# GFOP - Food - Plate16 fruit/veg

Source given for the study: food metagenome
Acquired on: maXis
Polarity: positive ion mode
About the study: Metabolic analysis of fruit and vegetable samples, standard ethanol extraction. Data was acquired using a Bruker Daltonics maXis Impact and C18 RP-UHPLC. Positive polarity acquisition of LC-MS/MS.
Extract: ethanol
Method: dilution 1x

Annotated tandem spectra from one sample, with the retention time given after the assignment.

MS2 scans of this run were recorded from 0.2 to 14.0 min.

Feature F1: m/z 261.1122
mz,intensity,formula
131.0487,100,C9H7O+
189.0542,86,C11H9O3+ loss of C4H8O
103.0539,13,C8H7+
132.0512,9,
159.0426,8,
190.0579,7,
161.0584,5,
Neutral formula C15H18O5 ([M+H-H2O]+); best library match Meranzin, SMILES COc1ccc2ccc(=O)oc2c1CC(O)C(C)(C)O. (Phenylpropanoids and polyketides > Coumarins and derivatives). Retention 13.4 min.

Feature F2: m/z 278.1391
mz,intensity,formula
189.0544,100,C11H9O3+ loss of C4H11NO
131.0490,47,C9H7O+
159.0445,11,C10H7O2+
190.0571,8,
243.0999,6,
132.0524,4,
Likely formula C15H16O4 ([M+NH4]+, ion C15H20NO4+). Class: Coumarins and derivatives. Retention 11.5 min.
Chance of each structure for C15H16O4 [M+NH4]+: Isomeranzin, COc1ccc2ccc(=O)oc2c1CC(=O)C(C)C (0.14) | Meranzin, COc1ccc2ccc(=O)oc2c1CC1OC1(C)C (0.07) | not listed (0.79)

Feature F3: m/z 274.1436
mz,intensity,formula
202.0860,100,C12H12NO2+ loss of C4H8O
172.0757,70,C11H10NO+
256.1329,43,C16H18NO2+ loss of H2O
144.0805,34,C10H10N+
226.0862,27,C14H12NO2+ loss of C2H8O
274.1433,18,precursor
224.1067,15,C15H14NO+ loss of CH6O2
203.0894,11,
173.0789,7,
216.1007,6,C13H14NO2+ loss of C3H6O
257.1359,6,
176.0712,5,C10H10NO2+ loss of C6H10O
241.1095,4,
Likely formula C16H19NO3 ([M+H]+, ion C16H20NO3+). Class: Quinolines and derivatives. Retention 3.2 min.
Chance of each structure: COc1c(CC2OC2(C)C)c(=O)n(C)c2ccccc12 as [M+H]+ (0.14) | Edulinine, COc1c(CC(O)C(C)(C)O)c(=O)n(C)c2ccccc12 as [M+H-H2O]+ (0.11) | Orijanone, COc1c(CC(=O)C(C)C)c(=O)n(C)c2ccccc12 as [M+H]+ (0.11) | COc1c2c(nc3c(C)cccc13)OC(C(C)(C)O)C2 as [M+H]+ (in silico) (0.06) | not listed (0.58)

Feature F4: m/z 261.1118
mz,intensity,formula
189.0545,100,C11H9O3+ loss of C4H8O
131.0489,97,C9H7O+
159.0440,11,C10H7O2+
190.0583,9,
103.0541,8,C8H7+
132.0523,8,
161.0594,6,C10H9O2+
Ion formula C15H17O4+; adduct and structure open. Class: Coumarins and derivatives. Retention 4.0 min.

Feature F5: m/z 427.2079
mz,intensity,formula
177.0545,100,C10H9O3+
145.0281,25,C9H5O2+
178.0577,12,
Likely formula C20H30N2O8 ([M+H]+, ion C20H31N2O8+). Class: Cinnamic acids and derivatives. Retention 0.8 min.
Chance of each structure for C20H30N2O8 [M+H]+: COc1cc(C=CC(=O)NCCCCNCC(=O)C(O)C(O)C(O)CO)ccc1O (in silico) (0.21) | not listed (0.79)

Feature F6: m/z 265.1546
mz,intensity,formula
177.0544,100,C10H9O3+ feruloyl acylium
145.0280,99,C9H5O2+
117.0331,27,C8H5O+
149.0594,24,C9H9O2+
178.0577,9,
146.0319,8,
[M+H]+, C14H20N2O3, COc1cc(C=CC(=O)NCCCCN)ccc1O, Feruloylputrescine [level 2]. (Phenylpropanoids and polyketides / Cinnamic acids and derivatives). Retention 1.1 min.

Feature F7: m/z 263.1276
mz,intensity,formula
203.1064,100,C13H15O2+ loss of C2H4O2
161.0596,42,C10H9O2+
149.0597,22,C9H9O2+
204.1098,12,
147.0436,11,C9H7O2+
171.0804,11,C12H11O+ loss of C3H8O3
188.0830,8,
143.0852,7,C11H11+
206.0568,7,
173.0593,5,C11H9O2+ loss of C4H10O2
162.0627,4,
Ion formula C15H19O4+; adduct and structure open. Retention 3.7 min.

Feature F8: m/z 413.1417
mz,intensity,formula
136.0617,100,C5H6N5+ protonated adenine
162.0409,56,C6H4N5O+
281.0992,28,C10H13N6O4+
137.0637,10,
177.0540,7,
163.0437,5,
282.1006,5,
Putatively N6-Threonylcarbamoyladenosine (C15H20N6O8, [M+H]+): CC(O)C(NC(=O)Nc1ncnc2c1ncn2C1OC(CO)C(O)C1O)C(=O)O. Class: Purine nucleosides. Retention 2.4 min.

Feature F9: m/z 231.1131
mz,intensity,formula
158.0963,100,C11H12N+ loss of C2H3NO2
143.0731,41,C10H9N+•
168.0798,23,C12H10N+ loss of CH5NO2
130.0649,21,C9H8N+ indolylmethyl (quinolinium)
156.0804,14,C11H10N+ loss of C2H5NO2
157.0884,13,C11H11N+•
154.0646,12,C11H8N+ loss of C2H7NO2
144.0788,11,
146.0598,9,C9H8NO+ loss of C4H7NO
169.0845,8,
159.0994,6,
167.0723,6,
188.0703,5,C11H10NO2+ loss of C2H5N
Neutral formula C13H14N2O2 ([M+H]+); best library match Tetrahydroharman-3-carboxylic acid, SMILES C1(C)NC(C(=O)O)Cc2c1[nH]c1ccccc21. (Alkaloids and derivatives > Harmala alkaloids). Retention 1.9 min.

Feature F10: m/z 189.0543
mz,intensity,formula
131.0487,100,C9H7O+ loss of C2H2O2
103.0540,58,C8H7+ loss of C3H2O3
105.0445,22,
95.0492,9,
77.0387,6,C6H5+
132.0522,6,
102.0462,5,
Ion formula C11H9O3+; adduct and structure open. Retention 4.3 min.

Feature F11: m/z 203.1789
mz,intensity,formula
145.1014,100,C11H13+ loss of C4H10
105.0696,57,C8H9+ loss of C7H14
131.0849,55,C10H11+ loss of C5H12
133.1002,41,C10H13+ loss of C5H10
143.0854,40,
130.0766,36,
119.0843,36,
147.1172,34,C11H15+ loss of C4H8
91.0547,30,C7H7+
171.1181,30,
117.0695,29,C9H9+ loss of C6H14
159.1167,29,C12H15+ loss of C3H8
129.0692,27,
135.0805,23,
93.0701,22,C7H9+
128.0615,21,
115.0536,20,
95.0863,20,C7H11+
Ion formula C15H23+; adduct and structure open. Retention 4.5 min.

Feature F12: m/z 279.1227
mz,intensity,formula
189.0542,100,C11H9O3+ loss of C4H10O2
131.0491,57,C9H7O+
190.0585,10,
159.0430,8,C10H7O2+
132.0520,6,
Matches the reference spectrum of Meranzin. Formula C15H18O5, ion [M+H]+, structure COc1ccc2ccc(=O)oc2c1CC(O)C(C)(C)O. Stereochemistry is not determined. Belongs to Phenylpropanoids and polyketides / Coumarins and derivatives. Retention 4.1 min.

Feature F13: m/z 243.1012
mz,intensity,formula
131.0485,100,C9H7O+
175.0385,55,C10H7O3+ loss of C5H8
189.0541,50,C11H9O3+ loss of C4H6
159.0441,24,C10H7O2+ loss of C5H8O
147.0436,18,C9H7O2+ loss of C6H8O
173.0595,17,C11H9O2+ loss of C4H6O
213.0550,16,C13H9O3+ loss of C2H6
128.0623,12,C10H8+•
145.0649,12,C10H9O+ loss of C5H6O2
117.0697,11,C9H9+
103.0536,11,C8H7+
185.0591,10,C12H9O2+ loss of C3H6O
201.0536,10,C12H9O3+ loss of C3H6
115.0541,10,C9H7+
187.0377,9,C11H7O3+ loss of C4H8
132.0529,8,
199.0396,8,C12H7O3+ loss of C3H8
129.0692,8,C10H9+
Ion formula C15H15O3+; adduct and structure open. Class: Coumarins and derivatives. Retention 4.3 min.

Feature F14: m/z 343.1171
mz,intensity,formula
313.0705,100,C17H13O6+ loss of C2H6
343.1175,47,precursor
314.0738,18,
328.0940,12,C18H16O6+•
285.0759,7,C16H13O5+ loss of C3H6O
Neutral formula C19H18O6 ([M+H]+); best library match 6-Demethoxytangeretin, SMILES COc1ccc(-c2cc(=O)c3c(OC)cc(OC)c(OC)c3o2)cc1. Isomers are not excluded. Belongs to Phenylpropanoids and polyketides / Flavonoids. Retention 5.5 min.

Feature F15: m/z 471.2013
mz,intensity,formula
161.0595,100,C10H9O2+
425.1960,89,C25H29O6+ loss of CH2O2
426.1991,27,
213.0907,18,C14H13O2+
471.2003,16,precursor
205.0495,14,C11H9O4+
162.0631,13,
367.1895,13,C23H27O4+
133.0650,12,C9H9O+
407.1854,12,C25H27O5+ loss of CH2O2 + H2O
427.2069,12,
95.0127,11,C5H3O2+
187.0749,11,C12H11O2+
197.0958,10,C14H13O+
105.0695,9,C8H9+
339.1945,8,C22H27O3+
175.0748,8,C11H11O2+
95.0492,7,C6H7O+
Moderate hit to Limonin, CC1(C)OC2CC(=O)OCC23C1CC(=O)C1(C)C3CCC2(C)C(c3ccoc3)OC(=O)C3OC321; C26H30O8 as [M+H]+. The formula is firmer than the structure. Belongs to Lipids and lipid-like molecules / Prenol lipids. Retention 3.7 min.

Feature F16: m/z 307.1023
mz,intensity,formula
127.0386,100,C6H7O3+
99.0437,61,C5H7O2+
103.0390,54,C4H7O3+
85.0286,32,C4H5O2+
97.0284,30,C5H5O2+
145.0492,28,C6H9O4+
109.0286,27,C6H5O2+
128.0434,10,
81.0345,9,
163.0605,4,C6H11O5+
Ion formula C12H19O9+; adduct and structure open. Retention 1.2 min.
Chance of each structure: CC(O)(CC(=O)O)CC(=O)OCC1OC(O)C(O)C(O)C1O as [M+H-H2O]+ (0.30) | OCC1=CC(O)C(O)C(OC2C(CO)OC(O)C(O)C2O)O1 as [M+H-H2O]+ (0.04) | CC(=O)OCC1OC(OC2COC(=O)C2)C(O)C(O)C1O as [M+H]+ (in silico) (0.04) | not listed (0.62)

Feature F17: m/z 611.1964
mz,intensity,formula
303.0860,100,C16H15O6+
301.0703,91,C16H13O6+
153.0177,20,C7H5O4+
304.0893,18,
302.0741,16,
177.0545,11,C10H9O3+
195.0285,7,C9H7O5+
263.0544,4,C13H11O6+
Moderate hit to Hesperidin, COc1ccc(C2CC(=O)c3c(O)cc(OC4OC(COC5OC(C)C(O)C(O)C5O)C(O)C(O)C4O)cc3O2)cc1O; C28H34O15 as [M+H]+. The formula is firmer than the structure. Ambiguous: Neohesperidin (COc1ccc(C2CC(=O)c3c(O)cc(OC4OC(CO)C(O)C(O)C4OC4OC(C)C(O)C(O)C4O)cc3O2)cc1O) fits too. Belongs to Phenylpropanoids and polyketides / Flavonoids. Retention 4.1 min.

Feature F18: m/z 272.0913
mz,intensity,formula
257.0679,100,C14H11NO4+•
272.0911,50,precursor
229.0727,16,C13H11NO3+•
258.0716,12,
242.0449,8,C13H8NO4+ loss of C2H6
214.0495,7,C12H8NO3+ loss of C3H6O
Likely formula C15H13NO4 ([M+H]+, ion C15H14NO4+). Retention 5.2 min.

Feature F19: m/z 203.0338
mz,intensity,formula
147.0438,100,C9H7O2+ loss of C2O2
203.0337,38,precursor
131.0487,19,C9H7O+ loss of C2O3
91.0542,16,
119.0490,12,C8H7O+ loss of C3O3
159.0439,10,C10H7O2+ loss of CO2
148.0473,6,
Ion formula C11H7O4+; adduct and structure open. Class: Coumarins and derivatives. Retention 5.6 min.
